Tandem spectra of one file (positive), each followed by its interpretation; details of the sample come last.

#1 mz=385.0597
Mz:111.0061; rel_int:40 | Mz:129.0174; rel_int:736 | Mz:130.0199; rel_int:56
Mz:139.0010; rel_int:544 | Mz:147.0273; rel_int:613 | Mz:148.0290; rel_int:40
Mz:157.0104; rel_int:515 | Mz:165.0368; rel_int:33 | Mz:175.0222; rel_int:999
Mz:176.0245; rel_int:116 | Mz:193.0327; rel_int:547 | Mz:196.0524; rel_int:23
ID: Ion formula C12H17O14+; adduct and structure open. Confidence 1.00. Eluted at 22 s.
Peak formulas, by exact mass: 193.0327 C6H9O7+; 175.0222 C6H7O6+; 147.0273 C5H7O5+; 129.0174 C5H5O4+; 111.0061 C5H3O3+

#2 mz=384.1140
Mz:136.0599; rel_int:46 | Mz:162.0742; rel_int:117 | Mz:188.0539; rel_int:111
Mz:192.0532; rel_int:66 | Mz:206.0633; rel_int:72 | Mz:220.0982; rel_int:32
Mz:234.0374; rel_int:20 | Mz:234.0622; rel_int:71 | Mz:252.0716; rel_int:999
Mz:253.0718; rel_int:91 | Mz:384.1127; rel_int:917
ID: Level 2: S-N6-succinyladenosine | C14H17N5O8 | [M+H]+ | O=C(O)CC(Nc1ncnc2c1ncn2C1OC(CO)C(O)C1O)C(=O)O. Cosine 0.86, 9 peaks. Eluted at 72 s.
Peak formulas, by exact mass: 384.1127 C14H18N5O8+ precursor; 136.0599 C4H10NO4+

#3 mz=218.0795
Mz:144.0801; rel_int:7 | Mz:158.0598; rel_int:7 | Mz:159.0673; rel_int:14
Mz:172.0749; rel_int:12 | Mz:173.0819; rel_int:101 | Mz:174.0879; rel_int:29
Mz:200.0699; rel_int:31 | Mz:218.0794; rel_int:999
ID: Ion formula C12H12NO3+; adduct and structure open. Confidence 1.00. Eluted at 91 s.
Peak formulas, by exact mass: 218.0794 C12H12NO3+ precursor; 200.0699 C12H10NO2+ (H2O lost); 172.0749 C11H10NO+ (CH2O2 lost); 158.0598 C10H8NO+ (C2H4O2 lost); 144.0801 C10H10N+ (C2H2O3 lost)

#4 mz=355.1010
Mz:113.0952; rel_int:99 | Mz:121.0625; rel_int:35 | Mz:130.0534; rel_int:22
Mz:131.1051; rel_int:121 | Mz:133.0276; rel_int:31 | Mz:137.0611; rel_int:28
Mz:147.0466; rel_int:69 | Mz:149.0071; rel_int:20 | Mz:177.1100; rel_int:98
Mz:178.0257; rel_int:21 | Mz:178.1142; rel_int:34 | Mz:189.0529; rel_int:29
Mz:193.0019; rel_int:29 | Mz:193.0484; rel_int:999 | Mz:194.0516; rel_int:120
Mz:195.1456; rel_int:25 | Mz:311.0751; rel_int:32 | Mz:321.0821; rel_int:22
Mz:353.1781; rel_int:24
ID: Ion C16H19O9+, likely [M+H]+ of C16H18O9; structure open. Confidence 0.92. Eluted at 99 s.
Peak formulas, by exact mass: 193.0484 C10H9O4+; 113.0952 C7H13O+
Chance of each structure for C16H18O9 [M+H]+: daphnetin 7-O-methyl ether 8-glucoside, COc1ccc2ccc(=O)oc2c1OC1OC(CO)C(O)C(O)C1O, p=0.06; Scopolin, COc1cc2ccc(=O)oc2cc1OC1OC(CO)C(O)C(O)C1O, p=0.04; not listed, p=0.90

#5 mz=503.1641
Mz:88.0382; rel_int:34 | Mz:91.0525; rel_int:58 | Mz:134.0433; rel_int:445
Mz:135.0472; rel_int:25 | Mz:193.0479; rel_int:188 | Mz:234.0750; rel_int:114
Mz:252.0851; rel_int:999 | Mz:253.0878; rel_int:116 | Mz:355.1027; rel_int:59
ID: Ion formula C24H27N2O10+; adduct and structure open. Confidence 0.99. Eluted at 102 s.
Peak formulas, by exact mass: 355.1027 C16H19O9+; 252.0851 C12H14NO5+; 234.0750 C12H12NO4+; 193.0479 C10H9O4+; 134.0433 C4H8NO4+

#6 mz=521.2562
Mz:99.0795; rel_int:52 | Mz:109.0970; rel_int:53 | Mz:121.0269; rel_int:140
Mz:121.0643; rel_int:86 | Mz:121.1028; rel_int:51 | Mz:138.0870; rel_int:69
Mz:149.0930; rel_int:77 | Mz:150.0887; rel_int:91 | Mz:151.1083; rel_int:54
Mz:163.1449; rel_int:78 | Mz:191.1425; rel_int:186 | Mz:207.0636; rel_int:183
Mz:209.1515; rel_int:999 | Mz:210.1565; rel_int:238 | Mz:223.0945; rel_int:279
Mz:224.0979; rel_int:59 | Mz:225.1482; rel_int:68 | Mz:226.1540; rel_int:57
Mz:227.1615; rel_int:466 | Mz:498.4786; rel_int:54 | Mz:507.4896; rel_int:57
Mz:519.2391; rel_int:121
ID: Ion C24H41O12+, likely [M+H]+ of C24H40O12; structure open. Confidence 0.93. Eluted at 123 s.
Peak formulas, by exact mass: 225.1482 C13H21O3+; 223.0945 C12H15O4+; 209.1515 C13H21O2+; 207.0636 C11H11O4+; 191.1425 C13H19O+; 121.0643 C8H9O+; 121.0269 C7H5O2+; 99.0795 C6H11O+

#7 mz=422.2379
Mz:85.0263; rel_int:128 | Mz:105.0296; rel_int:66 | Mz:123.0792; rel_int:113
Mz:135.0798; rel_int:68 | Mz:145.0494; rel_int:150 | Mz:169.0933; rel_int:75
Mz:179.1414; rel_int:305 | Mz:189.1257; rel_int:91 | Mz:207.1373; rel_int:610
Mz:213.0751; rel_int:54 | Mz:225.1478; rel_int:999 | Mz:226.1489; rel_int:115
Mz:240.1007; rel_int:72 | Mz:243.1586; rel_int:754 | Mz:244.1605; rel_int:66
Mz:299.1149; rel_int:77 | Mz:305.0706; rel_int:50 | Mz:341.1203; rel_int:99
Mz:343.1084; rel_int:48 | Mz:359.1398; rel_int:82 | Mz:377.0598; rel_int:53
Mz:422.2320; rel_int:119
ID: Ion C19H36NO9+, likely [M+NH4]+ of C19H32O9; structure open. Confidence 0.93. Eluted at 135 s.
Peak formulas, by exact mass: 243.1586 C13H23O4+; 225.1478 C13H21O3+; 213.0751 C10H13O5+; 207.1373 C13H19O2+; 189.1257 C13H17O+; 179.1414 C12H19O+; 145.0494 C6H9O4+; 135.0798 C9H11O+; 123.0792 C8H11O+

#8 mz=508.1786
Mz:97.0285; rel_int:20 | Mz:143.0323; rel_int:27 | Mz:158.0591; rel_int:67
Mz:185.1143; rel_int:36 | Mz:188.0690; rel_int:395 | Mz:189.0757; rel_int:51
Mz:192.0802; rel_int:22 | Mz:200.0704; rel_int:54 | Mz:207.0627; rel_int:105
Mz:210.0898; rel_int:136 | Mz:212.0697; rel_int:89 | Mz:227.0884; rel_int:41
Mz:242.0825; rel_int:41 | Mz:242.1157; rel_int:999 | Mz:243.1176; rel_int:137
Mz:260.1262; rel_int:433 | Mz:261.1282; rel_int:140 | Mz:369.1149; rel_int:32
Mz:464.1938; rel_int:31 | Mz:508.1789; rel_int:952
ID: Ion C24H30NO11+, likely [M+H]+ of C24H29NO11; structure open. Likely class: Quinolines and derivatives. Confidence 0.91. Eluted at 147 s.
Peak formulas, by exact mass: 508.1789 C24H30NO11+ precursor; 260.1262 C15H18NO3+; 242.1157 C15H16NO2+; 242.0825 C14H12NO3+; 212.0697 C13H10NO2+; 210.0898 C14H12NO+; 200.0704 C12H10NO2+; 189.0757 C8H13O5+; 188.0690 C11H10NO2+; 158.0591 C10H8NO+

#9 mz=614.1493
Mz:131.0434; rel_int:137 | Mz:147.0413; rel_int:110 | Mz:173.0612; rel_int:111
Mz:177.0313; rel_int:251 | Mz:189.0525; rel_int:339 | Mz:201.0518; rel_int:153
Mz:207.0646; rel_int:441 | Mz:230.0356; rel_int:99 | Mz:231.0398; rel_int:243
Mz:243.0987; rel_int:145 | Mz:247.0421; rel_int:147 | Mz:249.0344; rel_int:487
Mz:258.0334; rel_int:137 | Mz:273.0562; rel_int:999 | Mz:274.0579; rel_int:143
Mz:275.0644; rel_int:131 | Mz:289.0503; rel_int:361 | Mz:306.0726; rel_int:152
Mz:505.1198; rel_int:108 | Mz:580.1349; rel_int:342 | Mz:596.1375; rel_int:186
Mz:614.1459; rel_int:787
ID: Best formula C22H24FN7O13 as [M+H]+; not identified further. Eluted at 189 s.
Peak formulas, by exact mass: 614.1459 C22H25FN7O13+ precursor; 596.1375 C22H23FN7O12+ (H2O lost); 173.0612 C8H10FO3+

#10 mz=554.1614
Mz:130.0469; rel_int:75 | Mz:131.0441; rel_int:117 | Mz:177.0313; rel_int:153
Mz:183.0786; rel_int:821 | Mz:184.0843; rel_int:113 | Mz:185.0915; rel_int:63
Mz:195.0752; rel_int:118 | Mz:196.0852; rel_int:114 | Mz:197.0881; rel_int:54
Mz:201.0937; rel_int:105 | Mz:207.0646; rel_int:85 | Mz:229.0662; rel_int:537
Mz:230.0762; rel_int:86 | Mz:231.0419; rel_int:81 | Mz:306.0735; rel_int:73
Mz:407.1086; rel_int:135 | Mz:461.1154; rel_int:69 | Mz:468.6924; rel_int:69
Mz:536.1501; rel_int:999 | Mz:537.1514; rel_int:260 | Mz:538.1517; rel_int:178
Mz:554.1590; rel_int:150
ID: Formula only (level 4): ion C25H22F2N7O6+; adduct uncertain. Eluted at 192 s.
Peak formulas, by exact mass: 554.1590 C25H22F2N7O6+ precursor; 536.1501 C25H20F2N7O5+ (H2O lost); 461.1154 C23H15F2N6O3+ (C2H7NO3 lost); 195.0752 C9H11N2O3+; 131.0441 C4H7N2O3+

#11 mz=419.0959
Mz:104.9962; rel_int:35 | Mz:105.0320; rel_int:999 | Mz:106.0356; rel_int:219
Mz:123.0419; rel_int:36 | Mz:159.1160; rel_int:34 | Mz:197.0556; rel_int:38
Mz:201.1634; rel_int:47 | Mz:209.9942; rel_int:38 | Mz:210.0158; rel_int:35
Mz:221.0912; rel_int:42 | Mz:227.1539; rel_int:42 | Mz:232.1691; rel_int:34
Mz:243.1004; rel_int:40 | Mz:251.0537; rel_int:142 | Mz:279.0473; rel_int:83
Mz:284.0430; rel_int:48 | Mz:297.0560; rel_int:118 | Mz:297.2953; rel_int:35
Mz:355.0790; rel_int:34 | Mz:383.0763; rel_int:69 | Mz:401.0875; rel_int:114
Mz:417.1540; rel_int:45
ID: Ion formula C20H19O10+; adduct and structure open. Confidence 0.99. Eluted at 207 s.
Peak formulas, by exact mass: 401.0875 C20H17O9+ (H2O lost); 383.0763 C20H15O8+ (2 H2O lost); 279.0473 C13H11O7+; 251.0537 C12H11O6+; 243.1004 C15H15O3+; 105.0320 C7H5O+

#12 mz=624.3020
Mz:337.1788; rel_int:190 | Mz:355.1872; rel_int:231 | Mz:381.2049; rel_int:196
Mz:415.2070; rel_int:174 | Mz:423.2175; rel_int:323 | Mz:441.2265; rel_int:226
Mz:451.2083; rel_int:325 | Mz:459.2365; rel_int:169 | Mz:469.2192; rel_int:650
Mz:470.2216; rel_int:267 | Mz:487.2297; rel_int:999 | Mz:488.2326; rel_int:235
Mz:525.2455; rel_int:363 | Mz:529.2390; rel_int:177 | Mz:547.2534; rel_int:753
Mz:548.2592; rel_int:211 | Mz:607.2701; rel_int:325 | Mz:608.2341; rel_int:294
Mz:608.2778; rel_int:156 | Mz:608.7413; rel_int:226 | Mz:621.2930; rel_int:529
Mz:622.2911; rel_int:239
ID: Ion formula C31H46NO12+; adduct and structure open. Confidence 0.99. Eluted at 225 s.
Peak formulas, by exact mass: 607.2701 C31H43O12+ (NH3 lost); 547.2534 C29H39O10+ (C2H7NO2 lost); 529.2390 C29H37O9+ (C2H9NO3 lost); 525.2455 C30H37O8+ (CH9NO4 lost); 487.2297 C27H35O8+; 459.2365 C26H35O7+; 441.2265 C26H33O6+; 381.2049 C24H29O4+; 355.1872 C22H27O4+; 337.1788 C22H25O3+

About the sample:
Organism: Citrus sinensis
MS platform: maXis 4G
Preparation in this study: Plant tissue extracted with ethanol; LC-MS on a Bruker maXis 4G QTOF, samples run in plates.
Health: Unclassified
Material: Leaf
Hlb disease rating: 2
Strain: Parson Brown
Genotype: rootstock: Sour Orange
Project: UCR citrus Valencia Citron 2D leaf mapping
